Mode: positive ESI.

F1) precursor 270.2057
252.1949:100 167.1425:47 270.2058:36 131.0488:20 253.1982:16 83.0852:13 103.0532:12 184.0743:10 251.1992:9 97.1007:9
Ion C15H28NO3+, likely [M+H]+ of C15H27NO3; structure open. Retention time: 551 s.
Fragment ions: 83.0852 C6H11+ (loss of C9H17NO3) | 97.1007 C7H13+ (loss of C8H15NO3) | 103.0532 C8H7+ (loss of C7H21NO3) | 131.0488 C9H7O+ (loss of C6H21NO2) | 167.1425 C11H19O+ (loss of C4H9NO2) | 252.1949 C15H26NO2+ (loss of H2O) | 270.2058 C15H28NO3+ (precursor)

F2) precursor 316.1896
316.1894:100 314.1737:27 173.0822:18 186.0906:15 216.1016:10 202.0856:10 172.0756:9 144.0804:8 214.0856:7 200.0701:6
Level 3: related to the [M+H]+ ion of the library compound, CCCCCCCCCc1c(C)c(O)c2ccccc2[n+]1[O-], with +O -H2 (+13.9793 Da). That gives C19H25NO3 ([M+H]+). Reads as CH2 oxidized to a carbonyl. The scaffold is a hypothesis. Retention time: 552 s.
Fragment ions: 144.0804 C10H10N+ (loss of C9H16O3) | 172.0756 C11H10NO+ (loss of C8H16O2) | 173.0822 C11H11NO+• | 186.0906 C12H12NO+ (loss of C7H14O2) | 200.0701 C12H10NO2+ (loss of C7H16O) | 202.0856 C12H12NO2+ (loss of C7H14O) | 214.0856 C13H12NO2+ (loss of C6H14O) | 316.1894 C19H26NO3+ (precursor)

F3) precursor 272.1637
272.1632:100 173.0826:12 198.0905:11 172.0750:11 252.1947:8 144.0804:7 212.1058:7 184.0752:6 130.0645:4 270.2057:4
[M+H]+, C17H21NO2, C(=CCc1c(C)c(O)c2ccccc2[n+]1[O-])CCCC, HMHQ-N-oxide:db [level 2]. Retention time: 553 s.
Fragment ions: 130.0645 C9H8N+ (loss of C8H14O2) | 144.0804 C10H10N+ (loss of C7H12O2) | 172.0750 C11H10NO+ (loss of C6H12O) | 173.0826 C11H11NO+• | 184.0752 C12H10NO+ (loss of C5H12O) | 198.0905 C13H12NO+ (loss of C4H10O) | 212.1058 C14H14NO+ (loss of C3H8O) | 272.1632 C17H22NO2+ (precursor)

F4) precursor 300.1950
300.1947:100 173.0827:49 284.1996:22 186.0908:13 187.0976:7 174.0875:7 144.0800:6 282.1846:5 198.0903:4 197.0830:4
Ion C19H26NO2+, likely [M+H]+ of C19H25NO2; structure open. Class: Quinolines and derivatives. Retention time: 553 s.
Structure candidates for C19H25NO2 [M+H]+, most likely first: 1-hydroxy-3-methyl-2-[(E)-non-2-enyl]quinolin-4-one, CCCCCCC=CCc1c(C)c(=O)c2ccccc2n1O, p=0.44 | 2-[(E)-1-hydroxynon-2-enyl]-3-methyl-1H-quinolin-4-one, CCCCCCC=CC(O)c1[nH]c2ccccc2c(=O)c1C, p=0.05 | none of these, p=0.51
Fragment ions: 144.0800 C10H10N+ (loss of C9H16O2) | 173.0827 C11H11NO+• | 186.0908 C12H12NO+ (loss of C7H14O) | 187.0976 C12H13NO+• | 198.0903 C13H12NO+ (loss of C6H14O) | 282.1846 C19H24NO+ (loss of H2O) | 300.1947 C19H26NO2+ (precursor)

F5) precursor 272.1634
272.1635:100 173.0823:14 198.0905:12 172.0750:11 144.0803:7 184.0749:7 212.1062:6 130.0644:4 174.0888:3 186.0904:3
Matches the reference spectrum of HMHQ-N-oxide:db. Formula C17H21NO2, ion [M+H]+, structure CCCCC=CCc1c(C)c(O)c2ccccc2[n+]1[O-]. Retention time: 554 s.
Fragment ions: 130.0644 C9H8N+ (loss of C8H14O2) | 144.0803 C10H10N+ (loss of C7H12O2) | 172.0750 C11H10NO+ (loss of C6H12O) | 173.0823 C11H11NO+• | 184.0749 C12H10NO+ (loss of C5H12O) | 186.0904 C12H12NO+ (loss of C5H10O) | 198.0905 C13H12NO+ (loss of C4H10O) | 212.1062 C14H14NO+ (loss of C3H8O) | 272.1635 C17H22NO2+ (precursor)

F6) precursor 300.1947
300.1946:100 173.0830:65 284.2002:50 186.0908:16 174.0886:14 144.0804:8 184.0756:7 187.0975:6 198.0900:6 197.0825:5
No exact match. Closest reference: HMNQ, CCCCCCCCCc1[nH]c2ccccc2c(=O)c1C ([M+H]+ 286.2165), shifted by +13.9793 (+O -H2). Likely C19H25NO2, observed as [M+H]+. Most simply CH2 oxidized to a carbonyl, position undetermined. Retention time: 554 s.
Fragment ions: 144.0804 C10H10N+ (loss of C9H16O2) | 173.0830 C11H11NO+• | 184.0756 C12H10NO+ (loss of C7H16O) | 186.0908 C12H12NO+ (loss of C7H14O) | 198.0900 C13H12NO+ (loss of C6H14O) | 300.1946 C19H26NO2+ (precursor)

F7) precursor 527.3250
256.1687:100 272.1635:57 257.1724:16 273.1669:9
Unknown. Retention time: 556 s.

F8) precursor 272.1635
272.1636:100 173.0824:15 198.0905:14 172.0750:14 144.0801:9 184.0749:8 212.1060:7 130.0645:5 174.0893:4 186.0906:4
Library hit: HMHQ-N-oxide:db; C17H21NO2; [M+H]+; CCCCC=CCc1c(C)c(O)c2ccccc2[n+]1[O-]. Co-elutes with F7, which gives this ion as a fragment: possibly formed in the source. Retention time: 557 s.
Fragment ions: 130.0645 C9H8N+ (loss of C8H14O2) | 144.0801 C10H10N+ (loss of C7H12O2) | 172.0750 C11H10NO+ (loss of C6H12O) | 173.0824 C11H11NO+• | 184.0749 C12H10NO+ (loss of C5H12O) | 186.0906 C12H12NO+ (loss of C5H10O) | 198.0905 C13H12NO+ (loss of C4H10O) | 212.1060 C14H14NO+ (loss of C3H8O) | 272.1636 C17H22NO2+ (precursor)

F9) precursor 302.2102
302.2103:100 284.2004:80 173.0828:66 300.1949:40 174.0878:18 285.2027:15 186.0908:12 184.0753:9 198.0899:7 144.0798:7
Ion C19H28NO2+, likely [M+H]+ of C19H27NO2; structure open. Retention time: 557 s.
Structure candidates for C19H27NO2 [M+H]+, most likely first: CCCCCCCCCc1c(C)c(O)c2ccccc2[n+]1[O-], p=0.26 | Cc1c(CCCCCCCCCO)[nH]c2ccccc2c1=O (in silico), p=0.04 | none of these, p=0.70
Fragment ions: 144.0798 C10H10N+ (loss of C9H18O2) | 173.0828 C11H11NO+• | 186.0908 C12H12NO+ (loss of C7H16O) | 284.2004 C19H26NO+ (loss of H2O) | 302.2103 C19H28NO2+ (precursor)

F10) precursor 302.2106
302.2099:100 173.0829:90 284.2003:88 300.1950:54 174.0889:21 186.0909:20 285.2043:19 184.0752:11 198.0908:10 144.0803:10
Ion C19H28NO2+, likely [M+H]+ of C19H27NO2; structure open. Retention time: 558 s.
Structure candidates for C19H27NO2 [M+H]+, most likely first: CCCCCCCCCc1c(C)c(O)c2ccccc2[n+]1[O-], p=0.26 | Cc1c(CCCCCCCCCO)[nH]c2ccccc2c1=O (in silico), p=0.04 | none of these, p=0.70
Fragment ions: 144.0803 C10H10N+ (loss of C9H18O2) | 173.0829 C11H11NO+• | 186.0909 C12H12NO+ (loss of C7H16O) | 284.2003 C19H26NO+ (loss of H2O) | 302.2099 C19H28NO2+ (precursor)

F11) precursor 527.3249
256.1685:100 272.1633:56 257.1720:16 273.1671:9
No annotation. Retention time: 558 s.

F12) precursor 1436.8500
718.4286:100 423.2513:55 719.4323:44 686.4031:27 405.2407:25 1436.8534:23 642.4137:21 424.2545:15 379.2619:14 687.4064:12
Unknown. Retention time: 559 s.

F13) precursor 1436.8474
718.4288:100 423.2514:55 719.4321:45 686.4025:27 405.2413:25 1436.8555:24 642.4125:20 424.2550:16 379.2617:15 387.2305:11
Unassigned. Retention time: 560 s.

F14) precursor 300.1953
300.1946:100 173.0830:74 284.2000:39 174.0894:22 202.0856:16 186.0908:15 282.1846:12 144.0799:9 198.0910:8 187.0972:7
Ion C19H26NO2+, likely [M+H]+ of C19H25NO2; structure open. Class: Quinolines and derivatives. Retention time: 561 s.
Structure candidates for C19H25NO2 [M+H]+, most likely first: 1-hydroxy-3-methyl-2-[(E)-non-2-enyl]quinolin-4-one, CCCCCCC=CCc1c(C)c(=O)c2ccccc2n1O, p=0.44 | 2-[(E)-1-hydroxynon-2-enyl]-3-methyl-1H-quinolin-4-one, CCCCCCC=CC(O)c1[nH]c2ccccc2c(=O)c1C, p=0.05 | none of these, p=0.51
Fragment ions: 144.0799 C10H10N+ (loss of C9H16O2) | 173.0830 C11H11NO+• | 186.0908 C12H12NO+ (loss of C7H14O) | 198.0910 C13H12NO+ (loss of C6H14O) | 202.0856 C12H12NO2+ (loss of C7H14) | 282.1846 C19H24NO+ (loss of H2O) | 300.1946 C19H26NO2+ (precursor)

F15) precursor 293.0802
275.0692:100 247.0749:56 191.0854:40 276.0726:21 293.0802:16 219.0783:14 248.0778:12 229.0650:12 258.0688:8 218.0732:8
Ion C18H13O4+, likely [M+H]+ of C18H12O4; structure open. Retention time: 562 s.
Structure candidates for C18H12O4 [M+H]+, most likely first: Polyporic acid, O=C1C(O)=C(c2ccccc2)C(=O)C(O)=C1c1ccccc1, p=0.24 | triphenylene-1,2,3,4-tetrol, Oc1c(O)c(O)c2c3ccccc3c3ccccc3c2c1O, p=0.06 | O=C1OC(O)c2cccc3ccc(-c4ccc(O)cc4)c1c23, p=0.04 | none of these, p=0.66
Fragment ions: 191.0854 C15H11+ (loss of C3H2O4) | 247.0749 C17H11O2+ (loss of CH2O2) | 275.0692 C18H11O3+ (loss of H2O) | 293.0802 C18H13O4+ (precursor)

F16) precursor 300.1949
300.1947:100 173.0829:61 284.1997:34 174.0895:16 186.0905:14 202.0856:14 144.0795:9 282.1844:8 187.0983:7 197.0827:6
Ion C19H26NO2+, likely [M+H]+ of C19H25NO2; structure open. Retention time: 563 s.
Structure candidates for C19H25NO2 [M+H]+, most likely first: 1-hydroxy-3-methyl-2-[(E)-non-2-enyl]quinolin-4-one, CCCCCCC=CCc1c(C)c(=O)c2ccccc2n1O, p=0.44 | 2-[(E)-1-hydroxynon-2-enyl]-3-methyl-1H-quinolin-4-one, CCCCCCC=CC(O)c1[nH]c2ccccc2c(=O)c1C, p=0.05 | none of these, p=0.51
Fragment ions: 144.0795 C10H10N+ (loss of C9H16O2) | 173.0829 C11H11NO+• | 186.0905 C12H12NO+ (loss of C7H14O) | 187.0983 C12H13NO+• | 197.0827 C13H11NO+• | 202.0856 C12H12NO2+ (loss of C7H14) | 282.1844 C19H24NO+ (loss of H2O) | 300.1947 C19H26NO2+ (precursor)

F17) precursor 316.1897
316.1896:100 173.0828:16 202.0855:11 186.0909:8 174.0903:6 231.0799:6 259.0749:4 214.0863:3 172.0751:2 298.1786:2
Ion C19H26NO3+, likely [M+H]+ of C19H25NO3; structure open. Retention time: 563 s.
Fragment ions: 172.0751 C11H10NO+ (loss of C8H16O2) | 173.0828 C11H11NO+• | 174.0903 C11H12NO+ (loss of C8H14O2) | 186.0909 C12H12NO+ (loss of C7H14O2) | 202.0855 C12H12NO2+ (loss of C7H14O) | 214.0863 C13H12NO2+ (loss of C6H14O) | 298.1786 C19H24NO2+ (loss of H2O) | 316.1896 C19H26NO3+ (precursor)

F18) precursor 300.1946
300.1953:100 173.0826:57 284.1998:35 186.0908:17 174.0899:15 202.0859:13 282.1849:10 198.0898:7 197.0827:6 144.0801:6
Ion C19H26NO2+, likely [M+H]+ of C19H25NO2; structure open. Retention time: 565 s.
Structure candidates for C19H25NO2 [M+H]+, most likely first: 1-hydroxy-3-methyl-2-[(E)-non-2-enyl]quinolin-4-one, CCCCCCC=CCc1c(C)c(=O)c2ccccc2n1O, p=0.44 | 2-[(E)-1-hydroxynon-2-enyl]-3-methyl-1H-quinolin-4-one, CCCCCCC=CC(O)c1[nH]c2ccccc2c(=O)c1C, p=0.05 | none of these, p=0.51
Fragment ions: 144.0801 C10H10N+ (loss of C9H16O2) | 173.0826 C11H11NO+• | 174.0899 C11H12NO+ (loss of C8H14O) | 186.0908 C12H12NO+ (loss of C7H14O) | 197.0827 C13H11NO+• | 198.0898 C13H12NO+ (loss of C6H14O) | 202.0859 C12H12NO2+ (loss of C7H14) | 282.1849 C19H24NO+ (loss of H2O) | 300.1953 C19H26NO2+ (precursor)

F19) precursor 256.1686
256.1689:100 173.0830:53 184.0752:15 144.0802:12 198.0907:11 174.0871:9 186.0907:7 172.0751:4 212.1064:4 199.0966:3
The ion is C17H22NO+. Retention time: 566 s.
Fragment ions: 144.0802 C10H10N+ (loss of C7H12O) | 172.0751 C11H10NO+ (loss of C6H12) | 173.0830 C11H11NO+• | 184.0752 C12H10NO+ (loss of C5H12) | 186.0907 C12H12NO+ (loss of C5H10) | 198.0907 C13H12NO+ (loss of C4H10) | 212.1064 C14H14NO+ (loss of C3H8) | 256.1689 C17H22NO+ (precursor)

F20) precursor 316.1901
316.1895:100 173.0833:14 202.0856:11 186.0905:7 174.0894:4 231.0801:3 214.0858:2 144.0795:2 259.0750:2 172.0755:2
Ion C19H26NO3+, likely [M+H]+ of C19H25NO3; structure open. Retention time: 566 s.
Fragment ions: 144.0795 C10H10N+ (loss of C9H16O3) | 172.0755 C11H10NO+ (loss of C8H16O2) | 173.0833 C11H11NO+• | 186.0905 C12H12NO+ (loss of C7H14O2) | 202.0856 C12H12NO2+ (loss of C7H14O) | 214.0858 C13H12NO2+ (loss of C6H14O) | 316.1895 C19H26NO3+ (precursor)

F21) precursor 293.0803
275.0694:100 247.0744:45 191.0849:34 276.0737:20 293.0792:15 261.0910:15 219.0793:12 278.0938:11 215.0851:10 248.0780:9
The ion is C18H13O4+. Retention time: 566 s.
Fragment ions: 191.0849 C15H11+ (loss of C3H2O4) | 215.0851 C17H11+ (loss of CH2O4) | 219.0793 C16H11O+ (loss of C2H2O3) | 247.0744 C17H11O2+ (loss of CH2O2) | 275.0694 C18H11O3+ (loss of H2O) | 293.0792 C18H13O4+ (precursor)

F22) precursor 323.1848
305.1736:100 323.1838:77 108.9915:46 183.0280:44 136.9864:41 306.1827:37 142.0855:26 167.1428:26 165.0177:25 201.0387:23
Ion C18H27O5+, likely [M+H]+ of C18H26O5; structure open. Retention time: 567 s.
Structure candidates for C18H26O5 [M+H]+, most likely first: CCCCCCCC=C(C)C(=O)c1cc(C(=O)CCO)oc1O (in silico), p=0.11 | none of these, p=0.89
Fragment ions: 165.0177 C8H5O4+ (loss of C10H22O) | 167.1428 C11H19O+ (loss of C7H8O4) | 183.0280 C8H7O5+ (loss of C10H20) | 305.1736 C18H25O4+ (loss of H2O) | 323.1838 C18H27O5+ (precursor)

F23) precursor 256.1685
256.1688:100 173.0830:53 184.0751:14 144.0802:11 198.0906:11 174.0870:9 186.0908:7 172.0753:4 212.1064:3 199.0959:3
The ion is C17H22NO+. Class: Quinolines and derivatives. Retention time: 567 s.
Fragment ions: 144.0802 C10H10N+ (loss of C7H12O) | 172.0753 C11H10NO+ (loss of C6H12) | 173.0830 C11H11NO+• | 184.0751 C12H10NO+ (loss of C5H12) | 186.0908 C12H12NO+ (loss of C5H10) | 198.0906 C13H12NO+ (loss of C4H10) | 212.1064 C14H14NO+ (loss of C3H8) | 256.1688 C17H22NO+ (precursor)

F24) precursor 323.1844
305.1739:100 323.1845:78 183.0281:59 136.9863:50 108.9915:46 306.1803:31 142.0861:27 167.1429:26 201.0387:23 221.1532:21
Ion C18H27O5+, likely [M+H]+ of C18H26O5; structure open. Retention time: 567 s.
Structure candidates for C18H26O5 [M+H]+, most likely first: CCCCCCCC=C(C)C(=O)c1cc(C(=O)CCO)oc1O (in silico), p=0.11 | none of these, p=0.89
Fragment ions: 167.1429 C11H19O+ (loss of C7H8O4) | 183.0281 C8H7O5+ (loss of C10H20) | 221.1532 C14H21O2+ (loss of C4H6O3) | 305.1739 C18H25O4+ (loss of H2O) | 306.1803 C18H26O4+• | 323.1845 C18H27O5+ (precursor)

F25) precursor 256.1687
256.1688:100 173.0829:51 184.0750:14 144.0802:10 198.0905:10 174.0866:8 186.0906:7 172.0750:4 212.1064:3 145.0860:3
The ion is C17H22NO+. Class: Quinolines and derivatives. Retention time: 568 s.
Fragment ions: 144.0802 C10H10N+ (loss of C7H12O) | 172.0750 C11H10NO+ (loss of C6H12) | 173.0829 C11H11NO+• | 184.0750 C12H10NO+ (loss of C5H12) | 186.0906 C12H12NO+ (loss of C5H10) | 198.0905 C13H12NO+ (loss of C4H10) | 212.1064 C14H14NO+ (loss of C3H8) | 256.1688 C17H22NO+ (precursor)

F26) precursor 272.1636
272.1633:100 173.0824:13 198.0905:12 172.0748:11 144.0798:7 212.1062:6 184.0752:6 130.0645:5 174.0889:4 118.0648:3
C17H21NO2, seen as [M+H]+. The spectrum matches HMHQ-N-oxide:db, CCCCC=CCc1c(C)c(O)c2ccccc2[n+]1[O-] (MSI level 2). Retention time: 569 s.
Fragment ions: 118.0648 C8H8N+ (loss of C9H14O2) | 130.0645 C9H8N+ (loss of C8H14O2) | 144.0798 C10H10N+ (loss of C7H12O2) | 172.0748 C11H10NO+ (loss of C6H12O) | 173.0824 C11H11NO+• | 184.0752 C12H10NO+ (loss of C5H12O) | 198.0905 C13H12NO+ (loss of C4H10O) | 212.1062 C14H14NO+ (loss of C3H8O) | 272.1633 C17H22NO2+ (precursor)

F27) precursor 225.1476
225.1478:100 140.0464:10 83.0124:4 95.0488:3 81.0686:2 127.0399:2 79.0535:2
Ion C13H21O3+, likely [M+H]+ of C13H20O3; structure open. Retention time: 569 s.
Structure candidates for C13H20O3 [M+H]+, most likely first: Violapyrone I, CCCCCCCc1cc(O)c(C)c(=O)o1, p=0.13 | Violapyrone B, Cc1c(O)cc(CCCCC(C)C)oc1=O, p=0.08 | none of these, p=0.79
Fragment ions: 79.0535 C6H7+ (loss of C7H14O3) | 81.0686 C6H9+ (loss of C7H12O3) | 83.0124 C4H3O2+ (loss of C9H18O) | 95.0488 C6H7O+ (loss of C7H14O2) | 140.0464 C7H8O3+• | 225.1478 C13H21O3+ (precursor)

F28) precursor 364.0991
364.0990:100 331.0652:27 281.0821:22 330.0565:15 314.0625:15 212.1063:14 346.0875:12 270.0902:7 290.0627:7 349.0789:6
The ion is C21H18NO3S+. Retention time: 569 s.
Fragment ions: 212.1063 C14H14NO+ (loss of C7H4O2S) | 270.0902 C19H12NO+ (loss of C2H6O2S) | 281.0821 C20H11NO+• | 290.0627 C18H12NOS+ (loss of C3H6O2) | 314.0625 C20H12NOS+ (loss of CH6O2) | 330.0565 C20H12NO2S+ (loss of CH6O) | 331.0652 C20H13NO2S+• | 346.0875 C21H16NO2S+ (loss of H2O) | 364.0990 C21H18NO3S+ (precursor)

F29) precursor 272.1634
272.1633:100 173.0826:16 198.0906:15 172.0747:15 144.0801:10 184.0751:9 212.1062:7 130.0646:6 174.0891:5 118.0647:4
Level 2: HMHQ-N-oxide:db | C17H21NO2 | [M+H]+ | CCCCC=CCc1c(C)c(O)c2ccccc2[n+]1[O-]. Retention time: 570 s.
Fragment ions: 118.0647 C8H8N+ (loss of C9H14O2) | 130.0646 C9H8N+ (loss of C8H14O2) | 144.0801 C10H10N+ (loss of C7H12O2) | 172.0747 C11H10NO+ (loss of C6H12O) | 173.0826 C11H11NO+• | 184.0751 C12H10NO+ (loss of C5H12O) | 198.0906 C13H12NO+ (loss of C4H10O) | 212.1062 C14H14NO+ (loss of C3H8O) | 272.1633 C17H22NO2+ (precursor)

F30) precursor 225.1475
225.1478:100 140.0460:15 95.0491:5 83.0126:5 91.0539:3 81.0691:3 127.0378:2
Ion C13H21O3+, likely [M+H]+ of C13H20O3; structure open. Class: Pyrans. Retention time: 570 s.
Structure candidates for C13H20O3 [M+H]+, most likely first: Violapyrone I, CCCCCCCc1cc(O)c(C)c(=O)o1, p=0.13 | Violapyrone B, Cc1c(O)cc(CCCCC(C)C)oc1=O, p=0.08 | none of these, p=0.79
Fragment ions: 81.0691 C6H9+ (loss of C7H12O3) | 83.0126 C4H3O2+ (loss of C9H18O) | 91.0539 C7H7+ (loss of C6H14O3) | 95.0491 C6H7O+ (loss of C7H14O2) | 127.0378 C6H7O3+ (loss of C7H14) | 140.0460 C7H8O3+• | 225.1478 C13H21O3+ (precursor)

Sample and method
Source: Burkholderia thailandensis
MS platform: impact II
Run details: material: bacterial culture extract
